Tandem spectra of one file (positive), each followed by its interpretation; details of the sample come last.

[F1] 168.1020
# strong (20-100%)
168.1019 [precursor]
# medium (5-20%)
108.0811 [C7H10N+ (C2H4O2 lost)], 126.0915 [C7H12NO+ (C2H2O lost)], 136.0757 [C8H10NO+ (CH4O lost)], 137.0835 [C8H11NO+•]
# weak (0-5%)
70.0658 [C4H8N+ (C5H6O2 lost)], 72.0814 [C4H10N+ (C5H4O2 lost)], 80.0501 [C5H6N+ (C4H8O2 lost)], 84.0813 [C5H10N+ (C4H4O2 lost)], 94.0656 [C6H8N+ (C3H6O2 lost)], 108.0447 [C6H6NO+ (C3H8O lost)], 109.0287 [C6H5O2+ (C3H9N lost)], 122.0602 [C7H8NO+ (C2H6O lost)], 125.0599 [C7H9O2+ (C2H5N lost)], 126.0552 [C6H8NO2+ (C3H6 lost)], 138.0913 [C8H12NO+ (CH2O lost)], 139.0753 [C8H11O2+ (CH3N lost)], 140.0705 [C7H10NO2+ (C2H4 lost)], 140.1069 [C8H14NO+ (CO lost)], 150.0547, 150.0912 [C9H12NO+ (H2O lost)], 153.0784 [C8H11NO2+•]
Best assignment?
Ion formula C9H14NO2+; adduct and structure open. Confidence 0.92. RT = 9.0 min

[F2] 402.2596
# strong (20-100%)
84.0449 [C4H6NO+], 86.0969 [C5H12N+], 98.0604 [C5H8NO+], 116.0708 [C5H10NO2+], 146.1175 [C7H16NO2+], 184.1332 [C10H18NO2+], 197.1284 [C10H17N2O2+], 211.1441 [C11H19N2O2+], 229.1546 [C11H21N2O3+], 239.1389 [C12H19N2O3+]
# medium (5-20%)
129.0659 [C5H9N2O2+], 141.0657 [C6H9N2O2+], 152.1069 [C9H14NO+], 225.1228 [C11H17N2O3+], 257.1494 [C12H21N2O4+], 384.2494 [C19H34N3O5+ (H2O lost)]
# weak (0-5%)
70.0658, 72.0814, 96.0448 [C5H6NO+], 144.0656, 259.2013
What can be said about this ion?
Likely formula C19H35N3O6 ([M+H]+, ion C19H36N3O6+). Confidence 1.00. RT = 8.5 min

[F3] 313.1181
# strong (20-100%)
193.0886 [C14H11N+•], 222.0912 [C15H12NO+ (C2H5NO3 lost)], 239.0939 [C15H13NO2+•], 240.1017 [C15H14NO2+ (C2H3NO2 lost)]
# medium (5-20%)
180.0807 [C13H10N+], 181.0885, 194.0963 [C14H12N+], 208.0757 [C14H10NO+]
# weak (0-5%)
130.0652, 182.0965, 192.0807 [C14H10N+], 210.0912 [C14H12NO+]
Which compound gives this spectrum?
Likely formula C17H16N2O4 ([M+H]+, ion C17H17N2O4+). Confidence 0.88. RT = 8.3 min.
Chance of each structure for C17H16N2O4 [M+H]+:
O=C(O)C1Cc2c([nH]c3ccccc23)C(c2ccc(CO)o2)N1 (in silico) 17%
NC(=O)C1C2C3COC(O3)C(=O)C2C2c3ccccc3C=CN12 4%
none of these 79%

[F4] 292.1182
# strong (20-100%)
84.0450 [C4H6NO+], 120.0810 [C8H10N+], 121.0844, 134.0601 [C8H8NO+], 176.1070 [C11H14NO+], 204.1020 [C12H14NO2+ (C3H4O3 lost)], 232.0967 [C13H14NO3+ (C2H4O2 lost)], 232.1165, 246.1127 [C14H16NO3+ (CH2O2 lost)], 260.1118, 274.1076 [C15H16NO4+ (H2O lost)], 292.1183 [precursor]
# medium (5-20%)
121.0653 [C8H9O+], 130.0652 [C9H8N+], 144.0808 [C10H10N+], 147.0442 [C9H7O2+], 186.0912 [C12H12NO+], 187.0947, 193.0495 [C10H9O4+ (C5H9NO lost)], 214.0868 [C13H12NO2+ (C2H6O3 lost)], 218.1172 [C13H16NO2+ (C2H2O3 lost)], 232.0611 [C12H10NO4+ (C3H8O lost)]
Which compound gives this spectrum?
Ion formula C15H18NO5+; adduct and structure open. Confidence 0.98. RT = 8.7 min

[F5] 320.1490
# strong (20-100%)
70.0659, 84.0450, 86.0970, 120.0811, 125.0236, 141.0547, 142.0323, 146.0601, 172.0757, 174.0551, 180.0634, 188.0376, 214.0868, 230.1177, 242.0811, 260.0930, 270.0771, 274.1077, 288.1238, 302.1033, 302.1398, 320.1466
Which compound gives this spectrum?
No annotation. RT = 8.9 min

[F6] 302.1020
# strong (20-100%)
130.0653 [C9H8N+], 136.0394 [C7H6NO2+], 147.0441 [C9H7O2+], 284.0916 [C16H14NO4+ (H2O lost)], 302.1019 [precursor]
# medium (5-20%)
70.0658 [C4H8N+], 81.0341 [C5H5O+], 86.0970, 91.0547 [C7H7+], 107.0495 [C7H7O+], 108.0448 [C6H6NO+], 109.0288 [C6H5O2+], 125.0236 [C6H5O3+], 136.0756 [C8H10NO+], 178.0499 [C9H8NO3+], 228.1023 [C14H14NO2+ (C2H2O3 lost)], 238.0862 [C15H12NO2+ (CH2O2 + H2O lost)], 242.0809 [C14H12NO3+ (C2H4O2 lost)], 253.0926, 256.0972 [C15H14NO3+ (CH2O2 lost)], 261.1230, 266.0810 [C16H12NO3+ (2 H2O lost)]
Annotation?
Tentative composition C16H16NO5+. Confidence 0.72. RT = 8.6 min

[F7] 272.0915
# strong (20-100%)
181.0647 [C13H9O+ (C2H5NO3 lost)], 198.0913 [C13H12NO+ (C2H2O3 lost)], 226.0862 [C14H12NO2+ (CH2O2 lost)], 244.0967 [C14H14NO3+ (CO lost)], 254.0809 [C15H12NO3+ (H2O lost)]
# medium (5-20%)
86.0969, 99.0445 [C5H7O2+], 131.0491 [C9H7O+], 158.0600 [C10H8NO+], 176.0706 [C10H10NO2+ (C5H4O2 lost)], 183.0677 [C12H9NO+•], 196.0757 [C13H10NO+ (C2H4O3 lost)], 210.0914 [C14H12NO+ (CH2O3 lost)], 211.0627, 272.0918 [precursor]
# weak (0-5%)
79.0184 [C5H3O+], 80.0501 [C5H6N+], 84.0450 [C4H6NO+], 120.0446 [C7H6NO+], 120.0809 [C8H10N+], 138.0549 [C7H8NO2+], 197.0835
Identity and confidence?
Ion formula C15H14NO4+; adduct and structure open. Confidence 0.99. RT = 9.0 min

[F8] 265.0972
# strong (20-100%)
206.0836 [C14H10N2+•], 265.0968 [precursor]
# medium (5-20%)
207.0915 [C14H11N2+ (C2H2O2 lost)], 219.0914 [C15H11N2+ (CH2O2 lost)], 247.0863 [C16H11N2O+ (H2O lost)]
# weak (0-5%)
185.0708 [C11H9N2O+ (C5H4O lost)], 235.0864 [C15H11N2O+ (CH2O lost)]
Best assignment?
Ion formula C16H13N2O2+; adduct and structure open. Confidence 1.00. RT = 8.4 min

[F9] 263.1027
# strong (20-100%)
72.0814 [C4H10N+], 91.0546 [C7H7+], 107.0494 [C7H7O+], 130.0651 [C9H8N+], 136.0756 [C8H10NO+], 175.0865 [C10H11N2O+ (C3H4O3 lost)], 190.1225, 203.0813 [C11H11N2O2+ (C2H4O2 lost)], 235.1438, 245.0918 [C13H13N2O3+ (H2O lost)]
# medium (5-20%)
119.0493 [C8H7O+], 120.0809 [C8H10N+], 147.0914 [C9H11N2+], 157.0761 [C10H9N2+], 157.0966, 158.0599 [C10H8NO+]
# weak (0-5%)
100.0760 [C5H10NO+], 121.0649, 218.1174, 263.1033 [precursor]
Identity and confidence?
Likely formula C13H14N2O4 ([M+H]+, ion C13H15N2O4+). Confidence 0.95. RT = 8.3 min.
Chance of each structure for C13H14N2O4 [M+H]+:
O=C(O)CC1NC(=O)C(Cc2ccccc2)NC1=O 20%
none of these 80%

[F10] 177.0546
# strong (20-100%)
91.0547 [C7H7+ (C3H2O3 lost)], 94.0656, 95.0496 [C6H7O+ (C4H2O2 lost)], 97.0288 [C5H5O2+ (C5H4O lost)], 105.0702 [C8H9+ (C2O3 lost)], 108.0447, 119.0493 [C8H7O+ (C2H2O2 lost)], 122.0602, 123.0442 [C7H7O2+ (C3H2O lost)], 133.0650 [C9H9O+ (CO2 lost)], 137.0598, 147.0440 [C9H7O2+ (CH2O lost)], 151.0754
# medium (5-20%)
70.0658, 79.0548 [C6H7+ (C4H2O3 lost)], 81.0341 [C5H5O+ (C5H4O2 lost)], 105.0338 [C7H5O+ (C3H4O2 lost)], 107.0494 [C7H7O+ (C3H2O2 lost)], 109.0651, 133.0284 [C8H5O2+ (C2H4O lost)], 151.0391 [C8H7O3+ (C2H2 lost)], 161.0594
What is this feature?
Ion formula C10H9O3+; adduct and structure open. Confidence 1.00. RT = 8.4 min.
Chance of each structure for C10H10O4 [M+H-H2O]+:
Piperonyl acetate, CC(=O)OCc1ccc2c(c1)OCO2 15%
none of these 85%

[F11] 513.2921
# strong (20-100%)
84.0450 [C4H6NO+], 86.0970 [C5H12N+], 146.1176 [C7H16NO2+], 197.1285 [C10H17N2O2+], 225.1234 [C11H17N2O3+], 257.1495 [C12H21N2O4+]
# medium (5-20%)
129.0660 [C5H9N2O2+], 141.0659 [C6H9N2O2+]
What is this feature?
Ion formula C24H41N4O8+; adduct and structure open. Confidence 0.91. RT = 8.9 min

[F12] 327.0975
# strong (20-100%)
86.0970, 299.1024 [C16H15N2O4+ (CO lost)], 327.0974 [precursor]
# medium (5-20%)
70.0658 [C4H8N+], 72.0815, 84.0450 [C4H6NO+], 91.0547 [C7H7+], 116.0708, 120.0810 [C8H10N+], 126.0551 [C6H8NO2+], 138.0913, 152.1069, 168.0655 [C8H10NO3+], 182.0813, 196.0604 [C9H10NO4+], 213.0661 [C12H9N2O2+], 230.1216, 235.0865 [C15H11N2O+ (C2H4O4 lost)], 237.0657 [C14H9N2O2+ (C3H6O3 lost)], 251.0816 [C15H11N2O2+ (C2H4O3 lost)], 281.0912, 295.1294
Annotation?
Tentative composition C17H15N2O5+. Confidence 0.85. RT = 9.0 min

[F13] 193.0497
# strong (20-100%)
81.0341 [C5H5O+], 91.0547 [C7H7+], 93.0703 [C7H9+ (C3O4 lost)], 95.0496 [C6H7O+ (C4H2O3 lost)], 103.0546 [C8H7+ (C2H2O4 lost)], 121.0650 [C8H9O+ (C2O3 lost)], 123.0442 [C7H7O2+ (C3H2O2 lost)], 193.0494 [precursor]
# medium (5-20%)
79.0548 [C6H7+], 105.0702 [C8H9+ (C2O4 lost)], 119.0493 [C8H7O+ (C2H2O3 lost)], 131.0492 [C9H7O+ (CH2O3 lost)], 147.0440 [C9H7O2+ (CH2O2 lost)], 149.0596 [C9H9O2+ (CO2 lost)], 165.0545 [C9H9O3+ (CO lost)]
# weak (0-5%)
77.0391, 105.0339, 109.0651, 133.0648, 133.1012, 137.0598 [C8H9O2+ (C2O2 lost)]
Annotation?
Ion formula C10H9O4+; adduct and structure open. Confidence 1.00. RT = 8.4 min

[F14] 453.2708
# strong (20-100%)
70.0658 [C4H8N+], 86.0970 [C5H12N+]
# medium (5-20%)
84.0450 [C4H6NO+], 116.0708 [C5H10NO2+], 181.0969 [C9H13N2O2+], 209.0920 [C10H13N2O3+], 245.1859 [C12H25N2O3+]
What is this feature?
Ion formula C22H37N4O6+; adduct and structure open. Confidence 0.98. RT = 9.1 min

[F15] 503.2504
# strong (20-100%)
136.0757 [C8H10NO+]
# medium (5-20%)
70.0658 [C4H8N+], 86.0970 [C5H12N+], 91.0547 [C7H7+], 119.0494 [C8H7O+], 181.0971 [C9H13N2O2+], 209.0920 [C10H13N2O3+], 295.1651 [C15H23N2O4+]
# weak (0-5%)
84.0450 [C4H6NO+], 89.0602
Annotation?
Likely formula C25H34N4O7 ([M+H]+, ion C25H35N4O7+). Likely class: Polypeptides. Confidence 0.96. RT = 8.9 min

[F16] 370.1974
# strong (20-100%)
70.0658 [C4H8N+], 86.0970 [C5H12N+], 116.0709 [C5H10NO2+], 187.1078 [C8H15N2O3+]
# medium (5-20%)
72.0815 [C4H10N+]
# weak (0-5%)
140.0706 [C7H10NO2+], 156.1019, 172.0063, 227.0488
Identity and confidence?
Likely formula C17H27N3O6 ([M+H]+, ion C17H28N3O6+). Confidence 0.91. RT = 9.1 min

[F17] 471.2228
# strong (20-100%)
70.0658 [C4H8N+], 86.0970 [C5H12N+], 116.0709 [C5H10NO2+], 117.0744, 120.0810 [C8H10N+], 121.0844, 264.1424
# medium (5-20%)
71.0691, 72.0815 [C4H10N+], 81.0341 [C5H5O+], 81.0705 [C6H9+], 84.0450 [C4H6NO+], 84.0813 [C5H10N+], 87.1003, 123.1171 [C9H15+], 145.0496 [C6H9O4+], 181.0972 [C9H13N2O2+], 202.1073 [C9H16NO4+], 203.1107, 263.1390 [C14H19N2O3+], 325.2201, 372.2209
Best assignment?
Likely formula C24H30N4O6 ([M+H]+, ion C24H31N4O6+). Confidence 0.93. RT = 8.9 min

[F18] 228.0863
# strong (20-100%)
82.0657 [C5H8N+], 92.0499 [C6H6N+], 124.0758 [C7H10NO+], 136.0392 [C7H6NO2+ (C3H8O3 lost)], 196.0603 [C9H10NO4+ (CH4O lost)]
# medium (5-20%)
70.0658 [C4H8N+], 100.0396 [C4H6NO2+], 110.0603 [C6H8NO+], 126.0550 [C6H8NO2+], 144.0655 [C6H10NO3+ (C4H4O2 lost)], 168.0652 [C8H10NO3+ (C2H4O2 lost)], 182.0531, 184.0967 [C9H14NO3+ (CO2 lost)], 200.0899, 228.0837
# weak (0-5%)
83.0860, 86.0969, 120.0445 [C7H6NO+], 152.0704 [C8H10NO2+ (C2H4O3 lost)], 168.1018, 196.0970, 210.0904
Which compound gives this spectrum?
Likely formula C10H13NO5 ([M+H]+, ion C10H14NO5+). Confidence 0.84. RT = 8.4 min

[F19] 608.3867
# strong (20-100%)
89.0603 [C4H9O2+], 133.0860 [C6H13O3+]
# medium (5-20%)
86.0970, 87.0446 [C4H7O2+], 120.0810, 177.1123 [C8H17O4+]
# weak (0-5%)
70.0658, 131.0704
Annotation?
Ion formula C26H58NO14+; adduct and structure open. Likely class: Organooxygen compounds. Confidence 0.99. RT = 8.5 min

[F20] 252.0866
# strong (20-100%)
70.0658, 81.0340 [C5H5O+], 84.0449, 91.0547 [C7H7+], 109.0287 [C6H5O2+], 110.0604, 119.0493 [C8H7O+], 119.0605, 127.0728, 139.0726, 147.0442 [C9H7O2+], 163.0752 [C10H11O2+ (C2H3NO3 lost)], 165.0545 [C9H9O3+ (C3H5NO2 lost)], 165.0741, 175.1231, 177.1386, 193.0495 [C10H9O4+ (C2H5NO lost)], 193.0688, 207.0649 [C11H11O4+ (CH3NO lost)], 221.1280, 225.1234, 235.0592
Identity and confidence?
Ion formula C12H14NO5+; adduct and structure open. Confidence 0.90. RT = 8.3 min

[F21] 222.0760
# strong (20-100%)
121.0650 [C8H9O+], 164.0704 [C9H10NO2+ (C2H2O2 lost)]
# medium (5-20%)
93.0703 [C7H9+], 108.0448 [C6H6NO+], 136.0756 [C8H10NO+ (C3H2O3 lost)], 146.0599 [C9H8NO+ (C2H4O3 lost)], 178.0857 [C10H12NO2+ (CO2 lost)], 192.0649, 206.0272, 206.0809
# weak (0-5%)
80.0500 [C5H6N+], 83.0497, 91.0547, 95.0496 [C6H7O+], 103.0546, 118.0654, 147.0679, 150.0546, 150.0908, 164.0163, 178.0319, 196.0965
What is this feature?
Tentative composition C11H12NO4+. Confidence 0.66. RT = 9.0 min

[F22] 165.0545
# strong (20-100%)
123.0442 [C7H7O2+ (C2H2O lost)], 137.0597 [C8H9O2+ (CO lost)], 165.0545 [precursor]
# medium (5-20%)
81.0704 [C6H9+ (C3O3 lost)], 91.0547 [C7H7+ (C2H2O3 lost)], 95.0495 [C6H7O+ (C3H2O2 lost)], 109.0650 [C7H9O+ (C2O2 lost)], 119.0493 [C8H7O+ (CH2O2 lost)], 147.0440 [C9H7O2+ (H2O lost)]
# weak (0-5%)
79.0547 [C6H7+ (C3H2O3 lost)], 81.0340, 93.0703 [C7H9+ (C2O3 lost)], 105.0338 [C7H5O+ (C2H4O2 lost)], 105.0701, 107.0494 [C7H7O+ (C2H2O2 lost)], 119.0856, 123.0804, 133.0285, 133.0647, 135.0440, 137.0957, 147.0804
Identity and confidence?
Level 3: related to the [M+H]+ ion of Hydroxyphenyllactic acid, O=C(O)C(O)Cc1ccc(O)cc1, with -H2O (-18.0106 Da). Ion formula C9H9O3+. Suggests water lost: an anhydro form, or an in-source dehydration ion of the same compound. The link is tentative. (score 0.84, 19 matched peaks). RT = 8.2 min

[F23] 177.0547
# strong (20-100%)
91.0547 [C7H7+ (C3H2O3 lost)], 95.0496 [C6H7O+ (C4H2O2 lost)], 105.0339 [C7H5O+ (C3H4O2 lost)], 119.0494 [C8H7O+ (C2H2O2 lost)], 133.0285 [C8H5O2+ (C2H4O lost)], 137.0597, 147.0338, 147.0443 [C9H7O2+ (CH2O lost)]
# medium (5-20%)
79.0548 [C6H7+ (C4H2O3 lost)], 81.0340 [C5H5O+ (C5H4O2 lost)], 83.0133 [C4H3O2+ (C6H6O lost)], 89.0390 [C7H5+ (C3H4O3 lost)], 105.0702 [C8H9+ (C2O3 lost)], 117.0337 [C8H5O+ (C2H4O2 lost)], 119.0399, 123.0443 [C7H7O2+ (C3H2O lost)], 133.0649 [C9H9O+ (CO2 lost)], 145.0284 [C9H5O2+ (CH4O lost)], 147.0553, 151.0392 [C8H7O3+ (C2H2 lost)], 151.0757, 161.0596
Identity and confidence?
Ion formula C10H9O3+; adduct and structure open. Confidence 1.00. RT = 9.0 min.
Chance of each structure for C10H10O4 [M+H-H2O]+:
Methyl caffeate, COC(=O)C=Cc1ccc(O)c(O)c1 12%
Piperonyl acetate, CC(=O)OCc1ccc2c(c1)OCO2 4%
none of these 84%

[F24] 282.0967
# strong (20-100%)
102.0553 [C4H8NO2+], 107.0495 [C7H7O+], 120.0810 [C8H10N+], 134.0601 [C8H8NO+], 148.0604 [C5H10NO4+], 162.0549 [C9H8NO2+], 222.0760 [C11H12NO4+ (C2H4O2 lost)]
# medium (5-20%)
74.0243 [C2H4NO2+], 88.0398 [C3H6NO2+], 91.0547 [C7H7+], 116.0345 [C4H6NO3+], 119.0493 [C8H7O+], 135.0679, 137.0597 [C8H9O2+], 144.0443 [C9H6NO+], 147.0440 [C9H7O2+], 180.1017 [C10H14NO2+], 190.0493 [C10H8NO3+ (C3H8O3 lost)], 204.0654 [C11H10NO3+ (C2H6O3 lost)], 222.1119, 250.0704
# weak (0-5%)
121.0286 [C7H5O2+]
What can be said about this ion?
Likely formula C13H15NO6 ([M+H]+, ion C13H16NO6+). Confidence 0.96. RT = 9.0 min

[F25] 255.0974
# strong (20-100%)
72.0814 [C4H10N+], 86.0969 [C5H12N+], 101.0601 [C5H9O2+], 138.0913 [C8H12NO+], 162.0549 [C9H8NO2+ (C2H7NO3 lost)], 180.0654 [C9H10NO3+ (C2H5NO2 lost)], 214.1631, 238.0708 [C11H12NO5+ (NH3 lost)]
# medium (5-20%)
70.0658 [C4H8N+], 96.0448 [C5H6NO+], 126.0551 [C6H8NO2+], 130.0863 [C6H12NO2+], 139.0499 [C6H7N2O2+], 141.1468, 156.0655 [C7H10NO3+ (C4H5NO2 lost)], 164.0704 [C9H10NO2+ (C2H5NO3 lost)], 181.1334, 194.0811 [C10H12NO3+ (CH3NO2 lost)], 195.1127, 206.0449 [C10H8NO4+ (CH7NO lost)], 213.1597, 223.1075
Best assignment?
Ion formula C11H15N2O5+; adduct and structure open. Confidence 0.97. RT = 9.0 min

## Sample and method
Acquired on: Q Exactive
Study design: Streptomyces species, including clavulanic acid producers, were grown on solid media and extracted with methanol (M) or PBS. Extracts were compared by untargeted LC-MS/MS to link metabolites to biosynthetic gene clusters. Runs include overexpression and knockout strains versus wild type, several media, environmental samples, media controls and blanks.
This injection: extract: methanol; run type: medium control
Study: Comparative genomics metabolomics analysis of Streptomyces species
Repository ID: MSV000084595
